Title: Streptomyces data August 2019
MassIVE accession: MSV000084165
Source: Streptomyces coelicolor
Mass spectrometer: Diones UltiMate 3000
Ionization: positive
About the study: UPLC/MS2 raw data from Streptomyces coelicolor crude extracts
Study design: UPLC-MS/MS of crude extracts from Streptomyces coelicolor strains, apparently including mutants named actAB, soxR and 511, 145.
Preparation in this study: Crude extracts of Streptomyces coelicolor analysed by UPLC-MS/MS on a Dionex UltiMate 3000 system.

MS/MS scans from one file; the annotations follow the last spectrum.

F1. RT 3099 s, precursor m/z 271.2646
strong (>30%): 271.2632 [C17H35O2+ (precursor)] 57.0710 [C4H9+] 103.0760 [C5H11O2+]
medium (5-30%): 69.0709 [C5H9+] 71.0865 [C5H11+] 117.0917 [C6H13O2+] 83.0862 [C6H11+] 85.1020 [C6H13+] 97.1018 [C7H13+] 55.0553 [C4H7+]
F2. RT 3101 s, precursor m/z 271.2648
strong (>30%): 271.2632 [C17H35O2+ (precursor)] 57.0709 [C4H9+] 103.0759 [C5H11O2+] 71.0866 [C5H11+]
medium (5-30%): 69.0709 [C5H9+] 83.0864 [C6H11+] 117.0914 [C6H13O2+] 85.1018 [C6H13+] 55.0551 [C4H7+] 97.1018 [C7H13+]
F3. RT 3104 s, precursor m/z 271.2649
strong (>30%): 271.2632 [C17H35O2+ (precursor)] 57.0710 [C4H9+] 103.0759 [C5H11O2+] 71.0865 [C5H11+]
medium (5-30%): 83.0862 [C6H11+] 117.0913 [C6H13O2+] 69.0707 [C5H9+] 97.1017 [C7H13+] 85.1020 [C6H13+] 55.0553 [C4H7+]
F4. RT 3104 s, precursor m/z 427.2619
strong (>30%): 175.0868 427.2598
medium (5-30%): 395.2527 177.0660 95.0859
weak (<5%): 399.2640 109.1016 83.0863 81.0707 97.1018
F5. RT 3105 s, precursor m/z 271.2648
strong (>30%): 271.2632 [C17H35O2+ (precursor)] 57.0710 [C4H9+] 103.0759 [C5H11O2+]
medium (5-30%): 71.0865 [C5H11+] 83.0864 [C6H11+] 69.0708 [C5H9+] 117.0915 [C6H13O2+] 85.1020 [C6H13+] 97.1019 [C7H13+] 55.0552 [C4H7+]
F6. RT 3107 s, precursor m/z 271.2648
strong (>30%): 271.2633 [C17H35O2+ (precursor)] 57.0710 [C4H9+] 103.0760 [C5H11O2+]
medium (5-30%): 71.0865 [C5H11+] 117.0915 [C6H13O2+] 83.0864 [C6H11+] 69.0709 [C5H9+] 85.1021 [C6H13+] 97.1019 [C7H13+] 55.0552 [C4H7+]
F7. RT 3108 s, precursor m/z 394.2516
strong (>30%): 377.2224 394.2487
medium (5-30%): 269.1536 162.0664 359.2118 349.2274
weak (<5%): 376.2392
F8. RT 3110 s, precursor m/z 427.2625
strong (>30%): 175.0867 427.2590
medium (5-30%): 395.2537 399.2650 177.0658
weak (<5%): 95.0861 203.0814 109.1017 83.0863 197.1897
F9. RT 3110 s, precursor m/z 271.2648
strong (>30%): 271.2632 [C17H35O2+ (precursor)] 57.0710 [C4H9+] 103.0760 [C5H11O2+] 71.0865 [C5H11+]
medium (5-30%): 69.0708 [C5H9+] 83.0863 [C6H11+] 117.0913 [C6H13O2+] 85.1019 [C6H13+] 97.1019 [C7H13+] 55.0552 [C4H7+]
F10. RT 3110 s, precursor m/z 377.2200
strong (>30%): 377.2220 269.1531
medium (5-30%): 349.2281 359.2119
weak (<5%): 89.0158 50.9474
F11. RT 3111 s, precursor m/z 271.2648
strong (>30%): 271.2631 [C17H35O2+ (precursor)] 57.0710 [C4H9+] 103.0760 [C5H11O2+] 71.0865 [C5H11+]
medium (5-30%): 69.0708 [C5H9+] 83.0863 [C6H11+] 117.0918 [C6H13O2+] 85.1019 [C6H13+] 97.1018 [C7H13+] 55.0553 [C4H7+]
F12. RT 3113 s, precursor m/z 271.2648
strong (>30%): 271.2631 [C17H35O2+ (precursor)] 57.0710 [C4H9+] 103.0759 [C5H11O2+] 71.0864 [C5H11+]
medium (5-30%): 83.0865 [C6H11+] 69.0709 [C5H9+] 85.1020 [C6H13+] 117.0912 [C6H13O2+] 97.1017 [C7H13+] 55.0552 [C4H7+]
F13. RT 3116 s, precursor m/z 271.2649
strong (>30%): 271.2632 [C17H35O2+ (precursor)] 57.0710 [C4H9+] 103.0760 [C5H11O2+] 71.0865 [C5H11+]
medium (5-30%): 117.0915 [C6H13O2+] 69.0708 [C5H9+] 85.1021 [C6H13+] 83.0864 [C6H11+] 97.1018 [C7H13+] 55.0553 [C4H7+]
F14. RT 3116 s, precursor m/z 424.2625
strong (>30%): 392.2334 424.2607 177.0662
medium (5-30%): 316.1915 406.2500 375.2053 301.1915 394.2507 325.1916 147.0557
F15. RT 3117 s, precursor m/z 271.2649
strong (>30%): 271.2632 [C17H35O2+ (precursor)] 57.0710 [C4H9+] 103.0760 [C5H11O2+]
medium (5-30%): 71.0865 [C5H11+] 117.0913 [C6H13O2+] 83.0865 [C6H11+] 69.0708 [C5H9+] 85.1020 [C6H13+] 97.1018 [C7H13+] 55.0553 [C4H7+]
F16. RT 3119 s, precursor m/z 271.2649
strong (>30%): 271.2632 [C17H35O2+ (precursor)] 57.0710 [C4H9+] 103.0758 [C5H11O2+]
medium (5-30%): 71.0865 [C5H11+] 69.0709 [C5H9+] 117.0915 [C6H13O2+] 83.0864 [C6H11+] 85.1019 [C6H13+] 97.1019 [C7H13+] 55.0553 [C4H7+]
F17. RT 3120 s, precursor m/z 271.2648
strong (>30%): 271.2633 [C17H35O2+ (precursor)] 57.0710 [C4H9+] 103.0760 [C5H11O2+]
medium (5-30%): 71.0864 [C5H11+] 69.0708 [C5H9+] 83.0865 [C6H11+] 85.1021 [C6H13+] 117.0915 [C6H13O2+] 97.1018 [C7H13+] 81.0707 [C6H9+]
F18. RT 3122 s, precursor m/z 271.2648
strong (>30%): 271.2631 [C17H35O2+ (precursor)] 57.0710 [C4H9+] 103.0760 [C5H11O2+] 71.0864 [C5H11+]
medium (5-30%): 117.0915 [C6H13O2+] 69.0709 [C5H9+] 83.0865 [C6H11+] 85.1021 [C6H13+] 55.0553 [C4H7+] 97.1018 [C7H13+]
F19. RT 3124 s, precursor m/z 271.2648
strong (>30%): 271.2632 [C17H35O2+ (precursor)] 57.0710 [C4H9+] 103.0760 [C5H11O2+] 71.0865 [C5H11+]
medium (5-30%): 117.0917 [C6H13O2+] 69.0707 [C5H9+] 83.0862 [C6H11+] 85.1018 [C6H13+] 97.1017 [C7H13+] 55.0551 [C4H7+]
F20. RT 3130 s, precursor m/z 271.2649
strong (>30%): 271.2633 [C17H35O2+ (precursor)] 57.0710 [C4H9+] 103.0760 [C5H11O2+] 71.0865 [C5H11+]
medium (5-30%): 69.0710 [C5H9+] 83.0865 [C6H11+] 117.0913 [C6H13O2+] 97.1019 [C7H13+] 85.1019 [C6H13+] 95.0861 [C7H11+]

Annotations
F1 (271.2646): Likely formula C17H34O2 ([M+H]+, ion C17H35O2+). Likely class: Fatty Acyls.
Candidates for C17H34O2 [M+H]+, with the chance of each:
- Methyl hexadecanoate, CCCCCCCCCCCCCCCC(=O)OC 0.38
- other 0.62
F2 (271.2648): Likely formula C17H34O2 ([M+H]+, ion C17H35O2+). Likely class: Fatty Acyls.
Candidates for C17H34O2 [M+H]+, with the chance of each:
- Methyl hexadecanoate, CCCCCCCCCCCCCCCC(=O)OC 0.38
- other 0.62
F3 (271.2649): Likely formula C17H34O2 ([M+H]+, ion C17H35O2+). Likely class: Fatty Acyls.
Candidates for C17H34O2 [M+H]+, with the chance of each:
- Methyl hexadecanoate, CCCCCCCCCCCCCCCC(=O)OC 0.38
- other 0.62
F4 (427.2619): Not annotated.
F5 (271.2648): Likely formula C17H34O2 ([M+H]+, ion C17H35O2+). Likely class: Fatty Acyls.
Candidates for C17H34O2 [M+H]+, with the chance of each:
- Methyl hexadecanoate, CCCCCCCCCCCCCCCC(=O)OC 0.38
- other 0.62
F6 (271.2648): Likely formula C17H34O2 ([M+H]+, ion C17H35O2+). Likely class: Fatty Acyls.
Candidates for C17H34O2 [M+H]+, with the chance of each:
- Methyl hexadecanoate, CCCCCCCCCCCCCCCC(=O)OC 0.38
- other 0.62
F7 (394.2516): Not annotated.
F8 (427.2625): Unassigned.
F9 (271.2648): Likely formula C17H34O2 ([M+H]+, ion C17H35O2+). Likely class: Fatty Acyls.
Candidates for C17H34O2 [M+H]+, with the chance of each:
- Methyl hexadecanoate, CCCCCCCCCCCCCCCC(=O)OC 0.38
- other 0.62
F10 (377.2200): Unknown.
F11 (271.2648): Likely formula C17H34O2 ([M+H]+, ion C17H35O2+). Likely class: Fatty Acyls.
Candidates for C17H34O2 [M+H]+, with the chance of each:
- Methyl hexadecanoate, CCCCCCCCCCCCCCCC(=O)OC 0.38
- other 0.62
F12 (271.2648): Likely formula C17H34O2 ([M+H]+, ion C17H35O2+). Likely class: Fatty Acyls.
Candidates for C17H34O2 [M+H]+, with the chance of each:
- Methyl hexadecanoate, CCCCCCCCCCCCCCCC(=O)OC 0.38
- other 0.62
F13 (271.2649): Likely formula C17H34O2 ([M+H]+, ion C17H35O2+). Likely class: Fatty Acyls.
Candidates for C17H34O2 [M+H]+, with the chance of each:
- Methyl hexadecanoate, CCCCCCCCCCCCCCCC(=O)OC 0.38
- other 0.62
F14 (424.2625): No confident match or formula.
F15 (271.2649): Likely formula C17H34O2 ([M+H]+, ion C17H35O2+). Likely class: Fatty Acyls.
Candidates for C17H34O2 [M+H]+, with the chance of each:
- Methyl hexadecanoate, CCCCCCCCCCCCCCCC(=O)OC 0.38
- other 0.62
F16 (271.2649): Likely formula C17H34O2 ([M+H]+, ion C17H35O2+). Likely class: Fatty Acyls.
Candidates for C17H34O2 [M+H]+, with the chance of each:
- Methyl hexadecanoate, CCCCCCCCCCCCCCCC(=O)OC 0.38
- other 0.62
F17 (271.2648): Likely formula C17H34O2 ([M+H]+, ion C17H35O2+). Likely class: Fatty Acyls.
Candidates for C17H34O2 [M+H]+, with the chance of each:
- Methyl hexadecanoate, CCCCCCCCCCCCCCCC(=O)OC 0.38
- other 0.62
F18 (271.2648): Likely formula C17H34O2 ([M+H]+, ion C17H35O2+). Likely class: Fatty Acyls.
Candidates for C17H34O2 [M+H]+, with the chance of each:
- Methyl hexadecanoate, CCCCCCCCCCCCCCCC(=O)OC 0.38
- other 0.62
F19 (271.2648): Likely formula C17H34O2 ([M+H]+, ion C17H35O2+). Likely class: Fatty Acyls.
Candidates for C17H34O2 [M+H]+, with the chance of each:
- Methyl hexadecanoate, CCCCCCCCCCCCCCCC(=O)OC 0.38
- other 0.62
F20 (271.2649): Likely formula C17H34O2 ([M+H]+, ion C17H35O2+). Likely class: Fatty Acyls.
Candidates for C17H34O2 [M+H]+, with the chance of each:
- Methyl hexadecanoate, CCCCCCCCCCCCCCCC(=O)OC 0.38
- other 0.62
